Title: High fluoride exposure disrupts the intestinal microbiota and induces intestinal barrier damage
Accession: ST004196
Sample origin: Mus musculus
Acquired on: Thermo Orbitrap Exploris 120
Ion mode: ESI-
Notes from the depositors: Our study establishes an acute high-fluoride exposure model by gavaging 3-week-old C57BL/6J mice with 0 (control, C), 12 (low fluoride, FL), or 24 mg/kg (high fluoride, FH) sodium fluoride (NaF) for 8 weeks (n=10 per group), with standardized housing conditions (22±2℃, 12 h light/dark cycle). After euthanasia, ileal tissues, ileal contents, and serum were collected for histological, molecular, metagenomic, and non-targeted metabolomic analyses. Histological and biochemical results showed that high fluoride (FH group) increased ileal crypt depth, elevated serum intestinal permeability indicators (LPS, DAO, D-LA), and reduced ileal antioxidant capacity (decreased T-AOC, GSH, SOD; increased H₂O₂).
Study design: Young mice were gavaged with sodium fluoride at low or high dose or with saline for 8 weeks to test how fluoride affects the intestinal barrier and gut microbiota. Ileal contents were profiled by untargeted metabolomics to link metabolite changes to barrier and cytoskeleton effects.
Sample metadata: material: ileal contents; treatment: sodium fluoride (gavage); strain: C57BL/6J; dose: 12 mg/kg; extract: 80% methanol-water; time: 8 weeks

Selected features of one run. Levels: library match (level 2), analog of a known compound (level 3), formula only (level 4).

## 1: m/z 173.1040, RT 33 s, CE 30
131.0822 (999, C5H11N2O2-), 156.0775 (61, C6H10N3O2-), 173.1040 (183, precursor)
What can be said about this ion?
Arginine, NC(N)=NCCCC(N)C(=O)O; C6H14N4O2, [M-H]-. No standard was run. Estimated probability 0.92.
Structure candidates for C6H14N4O2 [M-H]-, most likely first: 0.92 Arginine, NC(N)=NCCCC(N)C(=O)O; 0.08 other

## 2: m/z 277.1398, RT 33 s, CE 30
145.0979 (450, C6H13N2O2-), 187.0175 (44), 187.1084 (999, C8H15N2O3-), 217.1189 (45, C9H17N2O4-), 231.0060 (24), 277.1392 (97, precursor)
What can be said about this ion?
Tentative composition C11H21N2O6-. Likely class: Carboxylic acids and derivatives. Estimated probability 0.88.

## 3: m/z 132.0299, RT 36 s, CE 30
71.0137 (52, C3H3O2-), 88.0402 (745, C3H6NO2-), 114.0194 (67, C4H4NO3-), 115.0034 (260, C4H3O4-), 132.0298 (999, precursor)
Identity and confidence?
Ion formula C4H6NO4-; adduct and structure open. Likely class: Carboxylic acids and derivatives. Estimated probability 1.00.

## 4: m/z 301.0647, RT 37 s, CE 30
88.0401 (24), 124.0071 (227), 126.0025 (33), 132.0299 (999, C4H6NO4-), 146.0456 (195, C5H8NO4-), 154.0618 (41), 168.0278 (38)
Best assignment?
Likely formula C8H14N2O6 ([M-H+HCOONa]-, ion C9H14N2NaO8-). Likely class: Carboxylic acids and derivatives. Another ion of the same compound would help confirm this. Estimated probability 0.92.

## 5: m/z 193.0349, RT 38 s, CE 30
59.0137 (939, C2H3O2-), 72.9930 (955, C2HO3-), 73.0294 (330, C3H5O2-), 85.0294 (366, C4H5O2-), 89.0243 (384, C3H5O3-), 101.0242 (451, C4H5O3-), 103.0034 (473, C3H3O4-), 113.0242 (999, C5H5O3-), 131.0348 (307, C5H7O4-), 193.0350 (250, precursor)
Identity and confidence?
Ion formula C6H9O7-; adduct and structure open. Likely class: Organooxygen compounds. Estimated probability 1.00.

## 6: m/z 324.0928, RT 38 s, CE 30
87.0086 (783, C3H3O3-), 114.0559 (99, C5H8NO2-), 116.0350 (999, C4H6NO3-), 142.0503 (22), 158.0454 (23), 186.0404 (343, C7H8NO5-), 199.9687 (64), 236.0771 (23, C8H14NO7-)
Best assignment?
Putatively N-Glycolylneuraminic acid (C11H19NO10, [M-H]-): O=C(CO)NC1C(O)CC(O)(C(=O)O)OC1C(O)C(O)CO. Compound class: Organooxygen compounds.

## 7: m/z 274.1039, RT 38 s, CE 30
116.0351 (68, C4H6NO3-), 124.0071 (45), 127.0511 (161, C5H7N2O2-), 128.0350 (974, C5H6NO3-), 145.0615 (999, C5H9N2O3-), 194.0931 (129, C9H12N3O2-), 212.1035 (103, C9H14N3O3-), 238.0827 (292, C10H12N3O4-), 256.0937 (268, C10H14N3O5-), 274.1032 (88, precursor)
What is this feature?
Ion formula C10H16N3O6-; adduct and structure open. Likely class: Carboxylic acids and derivatives. Estimated probability 1.00.

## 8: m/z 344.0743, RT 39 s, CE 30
87.0086 (999, C3H3O3-), 98.0613 (23), 119.0347 (65, C4H7O4-), 122.9755 (36), 124.0071 (381), 170.0455 (268, C7H8NO4-), 181.9666 (24), 308.0984 (93, C11H18NO9-)
Which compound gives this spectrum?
Ion formula C11H19ClNO9-; adduct and structure open. Likely class: Organooxygen compounds. Estimated probability 0.99.

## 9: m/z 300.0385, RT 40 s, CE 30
78.9187 (765), 96.9599 (497, HO4S-), 124.0070 (111, C2H6NO3S-), 132.0301 (98, C4H6NO4-), 138.9703 (222, C2H3O5S-), 184.0612 (26), 198.9913 (999, C4H7O7S-), 244.0824 (25), 282.0281 (333, C8H12NO8S-), 300.0387 (912, precursor)
What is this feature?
Likely formula C8H15NO9S ([M-H]-, ion C8H14NO9S-). Likely class: Organooxygen compounds. Estimated probability 0.99.
Structure candidates for C8H15NO9S [M-H]-, most likely first: 0.47 N-Acetylglucosamine 6-sulfate, CC(=O)NC1C(O)OC(COS(=O)(=O)O)C(O)C1O; 0.11 CC(=O)NC1C(O)OC(CO)C(OS(=O)(=O)O)C1O; 0.08 N-Acetylgalactosamine 6-sulfate, CC(=O)NC(C=O)C(O)C(O)C(O)COS(=O)(=O)O; 0.04 N-acetyl-d-galactosamine 4-sulfate, CC(=O)NC(C=O)C(O)C(OS(=O)(=O)O)C(O)CO; 0.04 CC(=O)C(=O)C(N)C(O)C(O)C(O)COS(=O)(=O)O; 0.26 other

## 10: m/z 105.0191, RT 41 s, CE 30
44.9981 (63, CHO2-), 56.9981 (20, C2HO2-), 59.0137 (71, C2H3O2-), 72.9930 (9, C2HO3-), 75.0086 (175, C2H3O3-), 105.0190 (999, precursor)
What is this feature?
Ion formula C3H5O4-; adduct and structure open. Likely class: Organooxygen compounds. Estimated probability 1.00.

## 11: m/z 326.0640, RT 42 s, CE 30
87.0086 (244, C3H3O3-), 290.0873 (999, C11H16NO8-)
What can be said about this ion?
Likely formula C11H17NO8 ([M+Cl]-, ion C11H17ClNO8-). Estimated probability 0.95.
Structure candidates for C11H17NO8 [M+Cl]-, most likely first: 0.47 5-N-Acetyl-2-deoxy-2,3-didehydro-neuraminic acid, CC(=O)NC1C(O)C=C(C(=O)O)OC1C(O)C(O)CO; 0.13 N-acetyl-2,7-anhydro-alpha-neuraminic acid, CC(=O)NC1C(O)CC2(C(=O)O)OC(C(O)CO)C1O2; 0.07 CC(=O)NC1C2CC(O)(C(=O)O)OC1C(O)C(CO)O2; 0.04 CC(=O)NC1C(O)CC2(O)OC1C(C(O)CO)OC2=O; 0.29 other

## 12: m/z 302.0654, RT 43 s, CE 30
80.9167 (268), 92.9281 (50), 124.0071 (167), 128.0353 (103, C5H6NO3-), 133.0141 (188), 150.0417 (130, C5H4N5O-), 167.0204 (90, C5H3N4O3-), 168.0250 (69), 181.9659 (96), 266.0889 (999, C10H12N5O4-)
What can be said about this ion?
Ion formula C10H13ClN5O4-; adduct and structure open. Estimated probability 0.98.
